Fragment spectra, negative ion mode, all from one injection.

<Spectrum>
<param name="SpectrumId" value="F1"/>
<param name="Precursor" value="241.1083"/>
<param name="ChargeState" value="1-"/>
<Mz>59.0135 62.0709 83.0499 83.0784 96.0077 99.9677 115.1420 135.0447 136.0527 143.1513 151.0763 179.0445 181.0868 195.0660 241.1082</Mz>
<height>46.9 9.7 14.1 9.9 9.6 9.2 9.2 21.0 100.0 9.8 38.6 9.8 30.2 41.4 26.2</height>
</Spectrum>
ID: Ion formula C12H17O5-; adduct and structure open. RT 7.7 min. Collision energy 35.
Annotated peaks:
- 241.1082 precursor
- 195.0660 C10H11O4- (C2H6O lost)
- 181.0868 C10H13O3- (C2H4O2 lost)
- 151.0763 C9H11O2- (C3H6O3 lost)
- 136.0527 C8H8O2-•
- 135.0447 C8H7O2-
- 83.0499 C5H7O-
- 59.0135 C2H3O2-

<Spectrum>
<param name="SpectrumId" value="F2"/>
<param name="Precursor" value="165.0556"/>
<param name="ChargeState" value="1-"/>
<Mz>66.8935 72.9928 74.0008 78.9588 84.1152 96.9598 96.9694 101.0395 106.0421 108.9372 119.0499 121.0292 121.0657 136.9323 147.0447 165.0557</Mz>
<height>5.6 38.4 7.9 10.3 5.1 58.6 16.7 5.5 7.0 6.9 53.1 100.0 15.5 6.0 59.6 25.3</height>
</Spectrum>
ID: Ion formula C9H9O3-; adduct and structure open. RT 7.7 min. Collision energy 35.
Annotated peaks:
- 165.0557 precursor
- 147.0447 C9H7O2- (H2O lost)
- 121.0657 C8H9O- (CO2 lost)
- 121.0292 C7H5O2- (C2H4O lost)
- 119.0499 C8H7O- (CH2O2 lost)
- 101.0395 C8H5- (CH2O2 + H2O lost)
- 72.9928 C2HO3- (C7H8 lost)

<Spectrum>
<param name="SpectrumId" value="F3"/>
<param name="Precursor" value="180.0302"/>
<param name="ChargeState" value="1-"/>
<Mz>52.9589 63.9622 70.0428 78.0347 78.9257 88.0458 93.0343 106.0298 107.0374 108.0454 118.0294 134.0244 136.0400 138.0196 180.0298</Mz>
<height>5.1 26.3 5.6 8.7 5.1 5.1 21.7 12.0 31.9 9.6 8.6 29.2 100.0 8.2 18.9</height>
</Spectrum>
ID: Ion formula C8H6NO4-; adduct and structure open. RT 7.8 min. Collision energy 35.
Annotated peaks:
- 180.0298 precursor
- 138.0196 C6H4NO3- (C2H2O lost)
- 136.0400 C7H6NO2- (CO2 lost)
- 134.0244 C7H4NO2- (CH2O2 lost)
- 118.0294 C7H4NO- (CH2O3 lost)
- 108.0454 C6H6NO- (C2O3 lost)
- 107.0374 C6H5NO-•
- 106.0298 C6H4NO- (C2H2O3 lost)
- 93.0343 C6H5O- (C2HNO3 lost)
- 78.0347 C5H4N-

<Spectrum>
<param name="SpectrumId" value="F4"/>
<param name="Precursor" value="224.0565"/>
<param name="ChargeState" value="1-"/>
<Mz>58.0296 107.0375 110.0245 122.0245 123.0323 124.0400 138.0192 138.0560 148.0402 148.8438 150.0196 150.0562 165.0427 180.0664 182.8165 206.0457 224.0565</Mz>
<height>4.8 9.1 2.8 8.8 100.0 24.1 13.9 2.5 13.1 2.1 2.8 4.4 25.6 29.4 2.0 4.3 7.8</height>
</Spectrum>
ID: Ion C10H10NO5-, likely [M-H]- of C10H11NO5; structure open. RT 7.7 min. Collision energy 35.
Possible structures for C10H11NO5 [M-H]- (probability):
- 3-acetamido-4-hydroxy-5-methoxybenzoic acid, COc1cc(C(=O)O)cc(NC(C)=O)c1O, p=14%
- COc1c(O)cc(C(=O)O)cc1NC(C)=O (in silico), p=7%
- COc1cc(O)c(C(=O)O)cc1NC(C)=O (in silico), p=3%
- something else, p=76%
Annotated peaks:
- 224.0565 precursor
- 206.0457 C10H8NO4- (H2O lost)
- 180.0664 C9H10NO3- (CO2 lost)
- 165.0427 C8H7NO3-•
- 150.0562 C8H8NO2- (C2H2O3 lost)
- 148.0402 C8H6NO2- (C2H4O3 lost)
- 138.0192 C6H4NO3- (C4H6O2 lost)
- 124.0400 C6H6NO2-
- 123.0323 C6H5NO2-•
- 122.0245 C6H4NO2-
- 58.0296 C2H4NO-

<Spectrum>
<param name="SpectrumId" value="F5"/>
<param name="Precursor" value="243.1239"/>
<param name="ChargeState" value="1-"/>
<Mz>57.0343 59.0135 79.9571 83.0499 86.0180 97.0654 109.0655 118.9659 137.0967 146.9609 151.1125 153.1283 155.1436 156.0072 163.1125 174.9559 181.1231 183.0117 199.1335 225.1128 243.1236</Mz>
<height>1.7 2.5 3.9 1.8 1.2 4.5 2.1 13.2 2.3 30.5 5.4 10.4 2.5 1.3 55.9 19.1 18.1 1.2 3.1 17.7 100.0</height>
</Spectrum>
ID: Ion C12H19O5-, likely [M-H]- of C12H20O5; structure open. RT 7.7 min. Collision energy 35.
Annotated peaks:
- 243.1236 precursor
- 225.1128 C12H17O4- (H2O lost)
- 199.1335 C11H19O3- (CO2 lost)
- 181.1231 C11H17O2- (CH2O3 lost)
- 163.1125 C11H15O- (CH4O4 lost)
- 155.1436 C10H19O- (C2O4 lost)
- 153.1283 C10H17O- (C2H2O4 lost)
- 151.1125 C10H15O- (C2H4O4 lost)
- 137.0967 C9H13O-
- 97.0654 C6H9O-
- 59.0135 C2H3O2-

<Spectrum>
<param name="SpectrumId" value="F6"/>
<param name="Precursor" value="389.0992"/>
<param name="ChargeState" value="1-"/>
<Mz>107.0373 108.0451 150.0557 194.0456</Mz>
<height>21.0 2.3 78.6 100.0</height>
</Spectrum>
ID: Ion formula C18H17N2O8-; adduct and structure open. RT 7.7 min. Collision energy 35.
Annotated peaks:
- 194.0456 C9H8NO4-
- 150.0557 C8H8NO2-
- 107.0373 C6H5NO-•

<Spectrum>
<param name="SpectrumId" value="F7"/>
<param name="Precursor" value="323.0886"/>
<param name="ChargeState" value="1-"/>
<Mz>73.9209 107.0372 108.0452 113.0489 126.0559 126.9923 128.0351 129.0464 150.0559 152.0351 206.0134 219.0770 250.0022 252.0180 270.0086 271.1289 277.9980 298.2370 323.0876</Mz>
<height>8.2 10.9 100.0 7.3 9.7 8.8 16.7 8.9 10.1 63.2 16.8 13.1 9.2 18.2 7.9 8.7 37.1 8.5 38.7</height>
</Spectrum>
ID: Ion C14H15N2O7-, likely [M-H]- of C14H16N2O7; structure open. RT 7.7 min. Collision energy 35.
Possible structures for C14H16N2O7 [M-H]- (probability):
- CC(=O)NC(CCC(=O)Nc1ccc(O)c(C(=O)O)c1)C(=O)O (in silico), p=11%
- something else, p=89%
Annotated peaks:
- 323.0876 precursor
- 219.0770 C11H11N2O3-
- 152.0351 C7H6NO3-
- 150.0559 C8H8NO2-
- 129.0464 C8H5N2-
- 128.0351 C5H6NO3-
- 126.0559 C6H8NO2-
- 108.0452 C6H6NO-
- 107.0372 C6H5NO-•

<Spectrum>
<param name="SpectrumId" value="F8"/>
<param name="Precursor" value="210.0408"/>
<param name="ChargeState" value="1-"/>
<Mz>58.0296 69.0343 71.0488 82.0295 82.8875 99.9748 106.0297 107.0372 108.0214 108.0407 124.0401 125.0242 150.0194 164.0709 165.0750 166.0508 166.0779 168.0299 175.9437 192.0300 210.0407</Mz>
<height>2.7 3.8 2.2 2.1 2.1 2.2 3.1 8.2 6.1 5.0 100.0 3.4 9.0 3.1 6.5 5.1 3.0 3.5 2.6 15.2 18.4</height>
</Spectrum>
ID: Ion formula C9H8NO5-; adduct and structure open. Likely class: Benzene and substituted derivatives. RT 7.7 min. Collision energy 35.
Annotated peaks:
- 210.0407 precursor
- 192.0300 C9H6NO4- (H2O lost)
- 166.0508 C8H8NO3- (CO2 lost)
- 150.0194 C7H4NO3- (C2H4O2 lost)
- 124.0401 C6H6NO2- (C3H2O3 lost)

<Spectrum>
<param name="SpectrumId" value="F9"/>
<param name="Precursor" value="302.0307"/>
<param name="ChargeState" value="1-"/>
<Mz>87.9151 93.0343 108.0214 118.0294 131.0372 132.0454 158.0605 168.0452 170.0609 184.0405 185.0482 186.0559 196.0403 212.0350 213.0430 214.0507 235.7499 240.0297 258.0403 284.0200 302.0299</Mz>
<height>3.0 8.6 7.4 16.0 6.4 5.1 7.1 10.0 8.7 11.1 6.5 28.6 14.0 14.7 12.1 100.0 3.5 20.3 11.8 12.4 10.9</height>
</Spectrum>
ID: Ion C14H8NO7-, likely [M-H]- of C14H9NO7; structure open. RT 7.8 min. Collision energy 35.
Annotated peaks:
- 302.0299 precursor
- 258.0403 C13H8NO5- (CO2 lost)
- 214.0507 C12H8NO3- (C2O4 lost)
- 213.0430 C12H7NO3-•
- 186.0559 C11H8NO2-
- 184.0405 C11H6NO2-
- 170.0609 C11H8NO-
- 168.0452 C11H6NO-
- 118.0294 C7H4NO-

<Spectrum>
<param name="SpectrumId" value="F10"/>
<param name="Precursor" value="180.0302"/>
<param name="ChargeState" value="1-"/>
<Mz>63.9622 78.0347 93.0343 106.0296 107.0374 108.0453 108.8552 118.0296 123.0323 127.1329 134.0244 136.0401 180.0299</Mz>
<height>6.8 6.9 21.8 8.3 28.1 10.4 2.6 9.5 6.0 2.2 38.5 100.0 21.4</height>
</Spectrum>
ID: Ion formula C8H6NO4-; adduct and structure open. RT 7.7 min. Collision energy 35.
Annotated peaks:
- 180.0299 precursor
- 136.0401 C7H6NO2- (CO2 lost)
- 134.0244 C7H4NO2- (CH2O2 lost)
- 118.0296 C7H4NO- (CH2O3 lost)
- 108.0453 C6H6NO- (C2O3 lost)
- 107.0374 C6H5NO-•
- 106.0296 C6H4NO- (C2H2O3 lost)
- 93.0343 C6H5O- (C2HNO3 lost)
- 78.0347 C5H4N-

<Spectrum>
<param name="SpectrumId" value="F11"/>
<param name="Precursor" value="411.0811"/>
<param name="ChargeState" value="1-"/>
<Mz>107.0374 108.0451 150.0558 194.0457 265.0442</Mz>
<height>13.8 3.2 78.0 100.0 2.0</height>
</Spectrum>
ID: Ion formula C18H16N2NaO8-; adduct and structure open. This ion alone may not settle the call. RT 7.6 min. Collision energy 35.
Annotated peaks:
- 194.0457 C9H8NO4-
- 150.0558 C8H8NO2-
- 107.0374 C6H5NO-•

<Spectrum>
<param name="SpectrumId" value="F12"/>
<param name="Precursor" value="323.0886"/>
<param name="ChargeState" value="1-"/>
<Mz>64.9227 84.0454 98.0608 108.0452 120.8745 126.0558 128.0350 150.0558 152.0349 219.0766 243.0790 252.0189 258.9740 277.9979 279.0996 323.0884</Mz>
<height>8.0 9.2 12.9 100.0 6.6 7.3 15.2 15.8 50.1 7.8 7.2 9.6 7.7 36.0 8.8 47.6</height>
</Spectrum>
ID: Ion C14H15N2O7-, likely [M-H]- of C14H16N2O7; structure open. RT 7.8 min. Collision energy 35.
Possible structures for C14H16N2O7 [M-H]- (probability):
- CC(=O)NC(CCC(=O)Nc1ccc(O)c(C(=O)O)c1)C(=O)O (in silico), p=11%
- something else, p=89%
Annotated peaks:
- 323.0884 precursor
- 219.0766 C11H11N2O3-
- 152.0349 C7H6NO3-
- 150.0558 C8H8NO2-
- 128.0350 C5H6NO3-
- 126.0558 C6H8NO2-
- 108.0452 C6H6NO-
- 98.0608 C5H8NO-
- 84.0454 C4H6NO-

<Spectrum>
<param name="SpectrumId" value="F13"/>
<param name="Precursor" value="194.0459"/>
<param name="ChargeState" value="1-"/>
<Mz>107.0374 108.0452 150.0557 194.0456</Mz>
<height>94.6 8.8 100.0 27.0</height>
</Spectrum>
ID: N-Acetyl Mesalazine, CC(=O)Nc1ccc(O)c(C(=O)O)c1; C9H9NO4, [M-H]-. No standard was run. RT 7.8 min. Collision energy 35.
Possible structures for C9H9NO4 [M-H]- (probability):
- N-Acetyl Mesalazine, CC(=O)Nc1ccc(O)c(C(=O)O)c1, p=96%
- something else, p=4%
Annotated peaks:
- 194.0456 precursor
- 150.0557 C8H8NO2- (CO2 lost)
- 108.0452 C6H6NO- (C3H2O3 lost)
- 107.0374 C6H5NO-•

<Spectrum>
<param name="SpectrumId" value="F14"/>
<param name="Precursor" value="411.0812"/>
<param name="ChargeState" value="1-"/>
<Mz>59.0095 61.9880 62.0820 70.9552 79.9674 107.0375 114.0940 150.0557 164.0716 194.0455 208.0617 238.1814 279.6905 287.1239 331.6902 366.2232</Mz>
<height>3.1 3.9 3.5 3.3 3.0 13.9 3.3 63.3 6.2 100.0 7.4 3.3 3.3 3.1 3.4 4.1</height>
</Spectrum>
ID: Ion formula C18H16N2NaO8-; adduct and structure open. This ion alone may not settle the call. RT 7.8 min. Collision energy 35.
Annotated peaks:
- 208.0617 C10H10NO4-
- 194.0455 C9H8NO4-
- 164.0716 C9H10NO2-
- 150.0557 C8H8NO2-
- 107.0375 C6H5NO-•

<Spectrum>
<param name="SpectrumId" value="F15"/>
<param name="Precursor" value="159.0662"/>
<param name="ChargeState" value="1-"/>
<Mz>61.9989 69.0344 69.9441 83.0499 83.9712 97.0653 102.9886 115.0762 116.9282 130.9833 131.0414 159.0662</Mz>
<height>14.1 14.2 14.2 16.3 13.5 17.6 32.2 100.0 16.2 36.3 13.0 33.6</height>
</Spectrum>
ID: Ion formula C7H11O4-; adduct and structure open. RT 7.7 min. Collision energy 35.
Annotated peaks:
- 159.0662 precursor
- 115.0762 C6H11O2- (CO2 lost)
- 97.0653 C6H9O- (CH2O3 lost)
- 83.0499 C5H7O- (C2H4O3 lost)
- 69.0344 C4H5O- (C3H6O3 lost)

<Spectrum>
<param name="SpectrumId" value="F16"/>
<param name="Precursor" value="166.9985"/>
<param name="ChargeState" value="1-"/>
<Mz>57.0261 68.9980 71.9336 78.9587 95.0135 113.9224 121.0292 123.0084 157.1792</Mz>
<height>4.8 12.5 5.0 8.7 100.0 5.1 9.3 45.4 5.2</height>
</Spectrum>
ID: Ion C7H3O5-, likely [M-H]- of C7H4O5; structure open. RT 7.8 min. Collision energy 35.
Possible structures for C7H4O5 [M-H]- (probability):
- 6-hydroxy-3,4-dioxocyclohexa-1,5-diene-1-carboxylic acid, O=C(O)C1=CC(=O)C(=O)C=C1O, p=37%
- 6-formyl-4-oxopyran-2-carboxylic acid, O=Cc1cc(=O)cc(C(=O)O)o1, p=10%
- 2-oxo-3-(5-oxofuran-2-ylidene)propanoic acid, O=C1C=CC(=CC(=O)C(=O)O)O1, p=7%
- 3-(2,5-dioxofuran-3-yl)prop-2-enoic acid, O=C(O)C=CC1=CC(=O)OC1=O, p=4%
- something else, p=42%
Annotated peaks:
- 95.0135 C5H3O2- (C2O3 lost)
- 68.9980 C3HO2- (C4H2O3 lost)

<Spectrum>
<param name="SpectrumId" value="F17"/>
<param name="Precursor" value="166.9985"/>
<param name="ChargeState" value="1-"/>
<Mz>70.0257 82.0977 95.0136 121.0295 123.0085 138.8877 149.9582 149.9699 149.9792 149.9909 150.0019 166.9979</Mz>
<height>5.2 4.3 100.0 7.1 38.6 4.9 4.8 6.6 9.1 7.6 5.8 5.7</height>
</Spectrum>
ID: Ion C7H3O5-, likely [M-H]- of C7H4O5; structure open. RT 7.7 min. Collision energy 35.
Possible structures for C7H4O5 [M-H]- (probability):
- O=C(O)C1=CC(=O)C(=O)C(O)=C1, p=9%
- O=C(O)C1=CC(=O)C(O)=CC1=O (in silico), p=5%
- 2,5,6-trioxocyclohex-3-ene-1-carboxylic acid, O=C1C=CC(=O)C(C(=O)O)C1=O, p=3%
- 2-oxo-3-(5-oxofuran-2-ylidene)propanoic acid, O=C1C=CC(=CC(=O)C(=O)O)O1, p=3%
- something else, p=80%
Annotated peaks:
- 166.9979 precursor
- 95.0136 C5H3O2- (C2O3 lost)

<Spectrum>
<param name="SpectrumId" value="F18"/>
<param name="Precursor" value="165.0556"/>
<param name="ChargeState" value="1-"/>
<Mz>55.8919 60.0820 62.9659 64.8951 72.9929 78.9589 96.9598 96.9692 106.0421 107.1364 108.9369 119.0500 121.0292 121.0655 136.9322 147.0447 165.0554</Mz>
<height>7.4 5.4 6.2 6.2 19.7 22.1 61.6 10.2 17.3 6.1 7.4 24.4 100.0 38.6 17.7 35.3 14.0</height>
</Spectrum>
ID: Ion formula C9H9O3-; adduct and structure open. RT 7.8 min. Collision energy 35.
Annotated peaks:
- 165.0554 precursor
- 147.0447 C9H7O2- (H2O lost)
- 121.0655 C8H9O- (CO2 lost)
- 121.0292 C7H5O2- (C2H4O lost)
- 119.0500 C8H7O- (CH2O2 lost)
- 106.0421 C7H6O-•
- 72.9929 C2HO3- (C7H8 lost)

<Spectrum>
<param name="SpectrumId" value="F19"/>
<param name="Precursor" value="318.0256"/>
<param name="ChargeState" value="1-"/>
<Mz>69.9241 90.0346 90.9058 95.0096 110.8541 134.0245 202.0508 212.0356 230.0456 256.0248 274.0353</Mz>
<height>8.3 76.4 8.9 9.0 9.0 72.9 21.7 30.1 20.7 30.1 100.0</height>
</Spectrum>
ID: Ion C14H8NO8-, likely [M-H]- of C14H9NO8; structure open. RT 7.7 min. Collision energy 35.
Annotated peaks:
- 274.0353 C13H8NO6- (CO2 lost)
- 230.0456 C12H8NO4- (C2O4 lost)
- 202.0508 C11H8NO3-
- 134.0245 C7H4NO2-
- 90.0346 C6H4N-

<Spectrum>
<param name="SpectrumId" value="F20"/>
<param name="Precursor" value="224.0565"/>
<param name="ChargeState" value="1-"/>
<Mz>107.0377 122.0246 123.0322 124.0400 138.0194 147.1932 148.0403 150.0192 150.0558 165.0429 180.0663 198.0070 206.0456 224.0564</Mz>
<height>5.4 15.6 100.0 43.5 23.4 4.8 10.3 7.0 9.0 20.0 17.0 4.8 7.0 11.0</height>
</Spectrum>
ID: Ion C10H10NO5-, likely [M-H]- of C10H11NO5; structure open. RT 7.8 min. Collision energy 35.
Possible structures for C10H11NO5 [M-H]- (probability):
- 3-acetamido-4-hydroxy-5-methoxybenzoic acid, COc1cc(C(=O)O)cc(NC(C)=O)c1O, p=14%
- COc1c(O)cc(C(=O)O)cc1NC(C)=O (in silico), p=7%
- COc1cc(O)c(C(=O)O)cc1NC(C)=O (in silico), p=3%
- something else, p=76%
Annotated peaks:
- 224.0564 precursor
- 206.0456 C10H8NO4- (H2O lost)
- 180.0663 C9H10NO3- (CO2 lost)
- 165.0429 C8H7NO3-•
- 150.0558 C8H8NO2- (C2H2O3 lost)
- 150.0192 C7H4NO3- (C3H6O2 lost)
- 148.0403 C8H6NO2- (C2H4O3 lost)
- 138.0194 C6H4NO3- (C4H6O2 lost)
- 124.0400 C6H6NO2-
- 123.0322 C6H5NO2-•
- 122.0246 C6H4NO2-

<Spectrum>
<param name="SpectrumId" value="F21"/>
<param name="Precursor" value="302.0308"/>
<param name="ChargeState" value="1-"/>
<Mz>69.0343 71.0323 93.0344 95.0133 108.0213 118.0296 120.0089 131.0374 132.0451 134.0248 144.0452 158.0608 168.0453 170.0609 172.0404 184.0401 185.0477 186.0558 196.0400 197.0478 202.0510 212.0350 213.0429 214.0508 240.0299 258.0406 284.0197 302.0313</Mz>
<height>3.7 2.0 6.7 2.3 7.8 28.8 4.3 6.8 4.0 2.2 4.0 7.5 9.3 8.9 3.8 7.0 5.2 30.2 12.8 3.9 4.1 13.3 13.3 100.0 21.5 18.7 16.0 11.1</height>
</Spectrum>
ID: Ion C14H8NO7-, likely [M-H]- of C14H9NO7; structure open. RT 7.7 min. Collision energy 35.
Annotated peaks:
- 302.0313 precursor
- 258.0406 C13H8NO5- (CO2 lost)
- 214.0508 C12H8NO3- (C2O4 lost)
- 213.0429 C12H7NO3-•
- 202.0510 C11H8NO3- (C3O4 lost)
- 186.0558 C11H8NO2-
- 184.0401 C11H6NO2-
- 170.0609 C11H8NO-
- 168.0453 C11H6NO-
- 118.0296 C7H4NO-

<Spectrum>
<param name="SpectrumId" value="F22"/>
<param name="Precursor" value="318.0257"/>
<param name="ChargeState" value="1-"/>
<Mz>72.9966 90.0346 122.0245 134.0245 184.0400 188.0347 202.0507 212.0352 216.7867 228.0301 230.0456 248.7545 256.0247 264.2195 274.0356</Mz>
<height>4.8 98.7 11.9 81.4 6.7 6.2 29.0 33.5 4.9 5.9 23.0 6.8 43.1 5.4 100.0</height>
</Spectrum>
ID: Ion C14H8NO8-, likely [M-H]- of C14H9NO8; structure open. RT 7.6 min. Collision energy 35.
Annotated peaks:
- 274.0356 C13H8NO6- (CO2 lost)
- 230.0456 C12H8NO4- (C2O4 lost)
- 202.0507 C11H8NO3-
- 188.0347 C10H6NO3-
- 184.0400 C11H6NO2-
- 134.0245 C7H4NO2-
- 122.0245 C6H4NO2-
- 90.0346 C6H4N-

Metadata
Organism or sample type: Homo sapiens
Acquired on: Thermo Fusion Tribrid Orbitrap
Clinical group: ulcerative colitis
Material: colon biopsy
Treatment: after FMT-AID
Sample: factor: Post-FMT; chromatography: Reversed phase; ACQUITY UPLC CSH C18 (100 x 1 mm, 1.7 um)
Dataset: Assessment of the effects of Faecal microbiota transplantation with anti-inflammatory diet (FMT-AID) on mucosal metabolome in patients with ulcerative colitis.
